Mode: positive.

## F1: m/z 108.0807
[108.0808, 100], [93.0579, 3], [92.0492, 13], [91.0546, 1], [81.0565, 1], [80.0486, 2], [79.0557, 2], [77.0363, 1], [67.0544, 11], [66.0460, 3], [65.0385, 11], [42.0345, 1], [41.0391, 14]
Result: C7H9N, seen as [M+H]+. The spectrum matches 2,6-Dimethylpyridine, Cc1cccc(C)n1 (MSI level 2).
Fragment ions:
  41.0391 = C3H5+ (C4H5N lost)
  42.0345 = C2H4N+ (C5H6 lost)
  65.0385 = C5H5+ (C2H5N lost)
  67.0544 = C5H7+ (C2H3N lost)
  80.0486 = C5H6N+ (C2H4 lost)
  92.0492 = C6H6N+ (CH4 lost)
  93.0579 = C6H7N+•
  108.0808 = C7H10N+ precursor

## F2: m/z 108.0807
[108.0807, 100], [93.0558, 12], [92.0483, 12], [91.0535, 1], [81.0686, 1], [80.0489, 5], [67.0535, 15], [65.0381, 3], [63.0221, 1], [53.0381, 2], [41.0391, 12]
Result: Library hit: 2,6-Dimethylpyridine; C7H9N; [M+H]+; Cc1cccc(C)n1.
Fragment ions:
  41.0391 = C3H5+ (C4H5N lost)
  65.0381 = C5H5+ (C2H5N lost)
  67.0535 = C5H7+ (C2H3N lost)
  80.0489 = C5H6N+ (C2H4 lost)
  92.0483 = C6H6N+ (CH4 lost)
  108.0807 = C7H10N+ precursor

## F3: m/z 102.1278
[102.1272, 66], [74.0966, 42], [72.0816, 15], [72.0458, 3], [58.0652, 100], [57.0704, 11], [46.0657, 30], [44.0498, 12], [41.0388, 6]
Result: The ion is C6H16N+. (p = 1.00).
Fragment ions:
  41.0388 = C3H5+ (C3H11N lost)
  44.0498 = C2H6N+ (C4H10 lost)
  46.0657 = C2H8N+ (C4H8 lost)
  57.0704 = C4H9+ (C2H7N lost)
  58.0652 = C3H8N+ (C3H8 lost)
  72.0816 = C4H10N+ (C2H6 lost)
  74.0966 = C4H12N+ (C2H4 lost)
  102.1272 = C6H16N+ precursor

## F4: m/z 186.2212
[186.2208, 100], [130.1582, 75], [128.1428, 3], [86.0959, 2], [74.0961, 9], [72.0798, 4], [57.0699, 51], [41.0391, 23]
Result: [M+H]+ of Tributylamine (C12H27N); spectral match. CCCCN(CCCC)CCCC.
Fragment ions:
  57.0699 = C4H9+
  72.0798 = C4H10N+
  74.0961 = C4H12N+
  86.0959 = C5H12N+
  128.1428 = C8H18N+ (C4H10 lost)
  130.1582 = C8H20N+ (C4H8 lost)
  186.2208 = C12H28N+ precursor

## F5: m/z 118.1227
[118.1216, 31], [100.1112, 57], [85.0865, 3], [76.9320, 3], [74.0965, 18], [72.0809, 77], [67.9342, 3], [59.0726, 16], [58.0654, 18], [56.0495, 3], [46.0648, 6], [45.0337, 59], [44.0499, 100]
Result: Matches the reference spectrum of N,N-Diethylethanolamine. Formula C6H15NO, ion [M+H]+, structure CCN(CC)CCO.
Fragment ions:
  44.0499 = C2H6N+ (C4H10O lost)
  45.0337 = C2H5O+ (C4H11N lost)
  46.0648 = C2H8N+ (C4H8O lost)
  56.0495 = C3H6N+ (C3H10O lost)
  58.0654 = C3H8N+ (C3H8O lost)
  72.0809 = C4H10N+ (C2H6O lost)
  74.0965 = C4H12N+ (C2H4O lost)
  100.1112 = C6H14N+ (H2O lost)
  118.1216 = C6H16NO+ precursor

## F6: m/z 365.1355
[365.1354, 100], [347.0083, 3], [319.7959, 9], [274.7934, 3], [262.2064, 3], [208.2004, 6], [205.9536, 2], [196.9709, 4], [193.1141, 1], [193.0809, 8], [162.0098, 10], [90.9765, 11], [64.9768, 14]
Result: Not annotated.

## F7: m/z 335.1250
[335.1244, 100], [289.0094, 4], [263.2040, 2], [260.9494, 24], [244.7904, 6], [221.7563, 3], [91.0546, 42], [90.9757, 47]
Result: Unassigned.

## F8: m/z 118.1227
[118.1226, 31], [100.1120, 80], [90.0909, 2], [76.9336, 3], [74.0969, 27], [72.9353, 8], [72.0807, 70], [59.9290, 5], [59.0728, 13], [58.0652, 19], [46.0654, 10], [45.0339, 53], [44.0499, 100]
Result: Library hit: N,N-Diethylethanolamine; C6H15NO; [M+H]+; CCN(CC)CCO.
Fragment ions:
  44.0499 = C2H6N+ (C4H10O lost)
  45.0339 = C2H5O+ (C4H11N lost)
  46.0654 = C2H8N+ (C4H8O lost)
  58.0652 = C3H8N+ (C3H8O lost)
  72.0807 = C4H10N+ (C2H6O lost)
  74.0969 = C4H12N+ (C2H4O lost)
  100.1120 = C6H14N+ (H2O lost)
  118.1226 = C6H16NO+ precursor

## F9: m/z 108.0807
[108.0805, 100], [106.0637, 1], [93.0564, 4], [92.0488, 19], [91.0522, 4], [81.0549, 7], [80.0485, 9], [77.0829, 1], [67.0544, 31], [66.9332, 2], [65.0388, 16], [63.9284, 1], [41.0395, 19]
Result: [M+H]+ of 2,6-Dimethylpyridine (C7H9N); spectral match. Cc1cccc(C)n1.
Fragment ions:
  65.0388 = C5H5+ (C2H5N lost)
  67.0544 = C5H7+ (C2H3N lost)
  80.0485 = C5H6N+ (C2H4 lost)
  92.0488 = C6H6N+ (CH4 lost)
  93.0564 = C6H7N+•
  108.0805 = C7H10N+ precursor

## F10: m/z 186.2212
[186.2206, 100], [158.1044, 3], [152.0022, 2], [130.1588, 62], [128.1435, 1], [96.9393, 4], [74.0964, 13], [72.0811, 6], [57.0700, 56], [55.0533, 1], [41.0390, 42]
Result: The ion is C12H28N+. (p = 1.00).
Fragment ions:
  41.0390 = C3H5+
  57.0700 = C4H9+
  72.0811 = C4H10N+
  74.0964 = C4H12N+
  130.1588 = C8H20N+ (C4H8 lost)
  186.2206 = C12H28N+ precursor

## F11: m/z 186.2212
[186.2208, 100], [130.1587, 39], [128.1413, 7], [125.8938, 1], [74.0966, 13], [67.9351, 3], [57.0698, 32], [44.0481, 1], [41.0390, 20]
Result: The ion is C12H28N+. Class: Organonitrogen compounds. (p = 1.00).
Fragment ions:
  41.0390 = C3H5+
  57.0698 = C4H9+
  74.0966 = C4H12N+
  130.1587 = C8H20N+ (C4H8 lost)
  186.2208 = C12H28N+ precursor

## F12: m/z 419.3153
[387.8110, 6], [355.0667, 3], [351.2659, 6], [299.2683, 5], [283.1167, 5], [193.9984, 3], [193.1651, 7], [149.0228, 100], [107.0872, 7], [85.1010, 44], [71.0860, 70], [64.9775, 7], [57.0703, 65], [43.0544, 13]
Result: C26H42O4, seen as [M+H]+. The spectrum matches Bis(3,5,5-trimethylhexyl) phthalate, CC(CCOC(=O)c1ccccc1C(=O)OCCC(C)CC(C)(C)C)CC(C)(C)C (MSI level 2). Alternative with the same formula: Maxacalcitol (C=C1C(=CC=C2CCCC3(C)C2CCC3C(C)OCCC(C)(C)O)CC(O)CC1O).
Fragment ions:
  43.0544 = C3H7+
  57.0703 = C4H9+
  71.0860 = C5H11+
  85.1010 = C6H13+
  149.0228 = C8H5O3+

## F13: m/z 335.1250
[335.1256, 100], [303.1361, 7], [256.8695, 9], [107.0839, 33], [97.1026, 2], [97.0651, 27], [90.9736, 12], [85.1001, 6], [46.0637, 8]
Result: Unknown.

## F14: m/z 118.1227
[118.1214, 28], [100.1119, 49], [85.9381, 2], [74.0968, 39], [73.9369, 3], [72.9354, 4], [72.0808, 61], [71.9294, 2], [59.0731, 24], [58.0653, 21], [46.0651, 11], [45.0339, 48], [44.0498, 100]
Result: [M+H]+, C6H15NO, CCN(CC)CCO, N,N-Diethylethanolamine [level 2] Stereochemistry is not determined.
Fragment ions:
  44.0498 = C2H6N+ (C4H10O lost)
  45.0339 = C2H5O+ (C4H11N lost)
  46.0651 = C2H8N+ (C4H8O lost)
  58.0653 = C3H8N+ (C3H8O lost)
  72.0808 = C4H10N+ (C2H6O lost)
  74.0968 = C4H12N+ (C2H4O lost)
  100.1119 = C6H14N+ (H2O lost)
  118.1214 = C6H16NO+ precursor

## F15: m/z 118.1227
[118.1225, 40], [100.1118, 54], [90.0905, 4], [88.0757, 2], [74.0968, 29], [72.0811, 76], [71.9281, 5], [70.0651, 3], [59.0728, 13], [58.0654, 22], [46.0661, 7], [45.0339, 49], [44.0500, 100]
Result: [M+H]+ of N,N-Diethylethanolamine (C6H15NO); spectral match. CCN(CC)CCO.
Fragment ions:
  44.0500 = C2H6N+ (C4H10O lost)
  45.0339 = C2H5O+ (C4H11N lost)
  58.0654 = C3H8N+ (C3H8O lost)
  70.0651 = C4H8N+ (C2H8O lost)
  72.0811 = C4H10N+ (C2H6O lost)
  74.0968 = C4H12N+ (C2H4O lost)
  100.1118 = C6H14N+ (H2O lost)
  118.1225 = C6H16NO+ precursor

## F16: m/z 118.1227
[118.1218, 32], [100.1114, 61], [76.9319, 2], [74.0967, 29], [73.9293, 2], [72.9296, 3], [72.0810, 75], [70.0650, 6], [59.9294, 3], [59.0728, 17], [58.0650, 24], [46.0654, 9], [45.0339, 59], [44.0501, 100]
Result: Level 2: N,N-Diethylethanolamine | C6H15NO | [M+H]+ | CCN(CC)CCO.
Fragment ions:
  44.0501 = C2H6N+ (C4H10O lost)
  45.0339 = C2H5O+ (C4H11N lost)
  46.0654 = C2H8N+ (C4H8O lost)
  58.0650 = C3H8N+ (C3H8O lost)
  70.0650 = C4H8N+ (C2H8O lost)
  72.0810 = C4H10N+ (C2H6O lost)
  74.0967 = C4H12N+ (C2H4O lost)
  100.1114 = C6H14N+ (H2O lost)
  118.1218 = C6H16NO+ precursor

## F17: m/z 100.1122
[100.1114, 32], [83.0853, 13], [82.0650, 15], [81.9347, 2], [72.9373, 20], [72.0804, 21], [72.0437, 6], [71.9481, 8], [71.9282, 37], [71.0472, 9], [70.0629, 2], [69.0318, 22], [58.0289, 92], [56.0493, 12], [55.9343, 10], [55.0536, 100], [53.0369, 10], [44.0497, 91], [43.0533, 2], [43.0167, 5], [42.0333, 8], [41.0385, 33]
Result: Ion C6H14N+, likely [M+H]+ of C6H13N; structure open. (p = 0.95).
Possible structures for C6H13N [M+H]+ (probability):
  CC1CCCCN1, p=0.13
  Cyclohexylamine, NC1CCCCC1, p=0.06
  2,5-dimethylpyrrolidine, CC1CCC(C)N1, p=0.03
  other, p=0.78
Fragment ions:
  41.0385 = C3H5+ (C3H9N lost)
  42.0333 = C2H4N+ (C4H10 lost)
  44.0497 = C2H6N+ (C4H8 lost)
  55.0536 = C4H7+ (C2H7N lost)
  56.0493 = C3H6N+ (C3H8 lost)
  72.0804 = C4H10N+ (C2H4 lost)
  83.0853 = C6H11+ (NH3 lost)
  100.1114 = C6H14N+ precursor

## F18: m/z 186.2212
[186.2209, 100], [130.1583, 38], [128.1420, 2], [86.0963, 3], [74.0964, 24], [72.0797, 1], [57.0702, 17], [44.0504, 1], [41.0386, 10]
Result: Putatively Tributylamine (C12H27N, [M+H]+): CCCCN(CCCC)CCCC.
Fragment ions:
  57.0702 = C4H9+
  72.0797 = C4H10N+
  74.0964 = C4H12N+
  86.0963 = C5H12N+
  130.1583 = C8H20N+ (C4H8 lost)
  186.2209 = C12H28N+ precursor

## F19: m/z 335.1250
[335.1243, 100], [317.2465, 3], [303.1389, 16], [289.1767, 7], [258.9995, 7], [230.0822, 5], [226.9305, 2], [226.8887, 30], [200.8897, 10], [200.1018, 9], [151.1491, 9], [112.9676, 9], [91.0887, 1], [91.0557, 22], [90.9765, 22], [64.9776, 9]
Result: Not annotated.

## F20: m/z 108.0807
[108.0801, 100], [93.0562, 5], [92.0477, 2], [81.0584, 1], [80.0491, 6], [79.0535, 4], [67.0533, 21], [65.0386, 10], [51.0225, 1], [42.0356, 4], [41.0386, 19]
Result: [M+H]+ of 2,6-Dimethylpyridine (C7H9N); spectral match. n1c(C)cccc1C Regioisomers cannot be ruled out by MS2.
Fragment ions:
  41.0386 = C3H5+ (C4H5N lost)
  65.0386 = C5H5+ (C2H5N lost)
  67.0533 = C5H7+ (C2H3N lost)
  79.0535 = C6H7+ (CH3N lost)
  80.0491 = C5H6N+ (C2H4 lost)
  93.0562 = C6H7N+•
  108.0801 = C7H10N+ precursor

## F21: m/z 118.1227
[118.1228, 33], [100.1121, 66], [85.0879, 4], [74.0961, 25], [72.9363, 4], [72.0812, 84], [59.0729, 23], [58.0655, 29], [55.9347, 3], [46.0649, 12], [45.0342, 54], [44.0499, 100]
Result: Neutral formula C6H15NO ([M+H]+); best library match N,N-Diethylethanolamine, SMILES CCN(CC)CCO. No standard was run, so an isomer is possible.
Fragment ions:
  44.0499 = C2H6N+ (C4H10O lost)
  45.0342 = C2H5O+ (C4H11N lost)
  46.0649 = C2H8N+ (C4H8O lost)
  58.0655 = C3H8N+ (C3H8O lost)
  72.0812 = C4H10N+ (C2H6O lost)
  74.0961 = C4H12N+ (C2H4O lost)
  100.1121 = C6H14N+ (H2O lost)
  118.1228 = C6H16NO+ precursor

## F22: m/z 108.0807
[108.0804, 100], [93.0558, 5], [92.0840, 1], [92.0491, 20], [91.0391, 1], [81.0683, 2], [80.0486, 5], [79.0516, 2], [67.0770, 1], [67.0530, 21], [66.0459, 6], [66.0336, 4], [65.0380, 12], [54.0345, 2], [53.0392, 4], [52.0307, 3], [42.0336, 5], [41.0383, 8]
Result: Level 2: 2,6-Dimethylpyridine | C7H9N | [M+H]+ | Cc1cccc(C)n1 Isomers are not excluded.
Fragment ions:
  41.0383 = C3H5+ (C4H5N lost)
  42.0336 = C2H4N+ (C5H6 lost)
  65.0380 = C5H5+ (C2H5N lost)
  80.0486 = C5H6N+ (C2H4 lost)
  92.0491 = C6H6N+ (CH4 lost)
  108.0804 = C7H10N+ precursor

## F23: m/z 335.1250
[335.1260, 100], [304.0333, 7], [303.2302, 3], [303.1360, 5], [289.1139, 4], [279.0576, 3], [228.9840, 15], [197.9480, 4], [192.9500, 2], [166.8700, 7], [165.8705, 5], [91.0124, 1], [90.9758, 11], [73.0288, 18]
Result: No confident match or formula.

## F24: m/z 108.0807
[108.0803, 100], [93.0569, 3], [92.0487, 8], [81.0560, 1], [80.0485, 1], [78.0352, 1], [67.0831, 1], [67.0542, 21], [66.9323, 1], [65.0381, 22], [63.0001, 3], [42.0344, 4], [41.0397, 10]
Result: Putatively 2,6-Dimethylpyridine (C7H9N, [M+H]+): n1c(C)cccc1C.
Fragment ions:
  42.0344 = C2H4N+ (C5H6 lost)
  65.0381 = C5H5+ (C2H5N lost)
  67.0542 = C5H7+ (C2H3N lost)
  80.0485 = C5H6N+ (C2H4 lost)
  92.0487 = C6H6N+ (CH4 lost)
  93.0569 = C6H7N+•
  108.0803 = C7H10N+ precursor

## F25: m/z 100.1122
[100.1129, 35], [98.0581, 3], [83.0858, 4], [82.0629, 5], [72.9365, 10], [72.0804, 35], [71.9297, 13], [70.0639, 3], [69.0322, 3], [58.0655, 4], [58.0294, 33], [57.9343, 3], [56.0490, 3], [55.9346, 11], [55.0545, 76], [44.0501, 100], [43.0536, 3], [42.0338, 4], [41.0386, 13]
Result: Ion C6H14N+, likely [M+H]+ of C6H13N; structure open. (p = 0.97).
Possible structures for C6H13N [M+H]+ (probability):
  CC1CCCCN1, p=0.13
  Cyclohexylamine, NC1CCCCC1, p=0.06
  2,5-dimethylpyrrolidine, CC1CCC(C)N1, p=0.03
  other, p=0.78
Fragment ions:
  41.0386 = C3H5+ (C3H9N lost)
  42.0338 = C2H4N+ (C4H10 lost)
  44.0501 = C2H6N+ (C4H8 lost)
  55.0545 = C4H7+ (C2H7N lost)
  72.0804 = C4H10N+ (C2H4 lost)
  83.0858 = C6H11+ (NH3 lost)
  100.1129 = C6H14N+ precursor

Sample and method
Source: Homo sapiens
Instrument: 6545 Q-TOF LC/MS
Study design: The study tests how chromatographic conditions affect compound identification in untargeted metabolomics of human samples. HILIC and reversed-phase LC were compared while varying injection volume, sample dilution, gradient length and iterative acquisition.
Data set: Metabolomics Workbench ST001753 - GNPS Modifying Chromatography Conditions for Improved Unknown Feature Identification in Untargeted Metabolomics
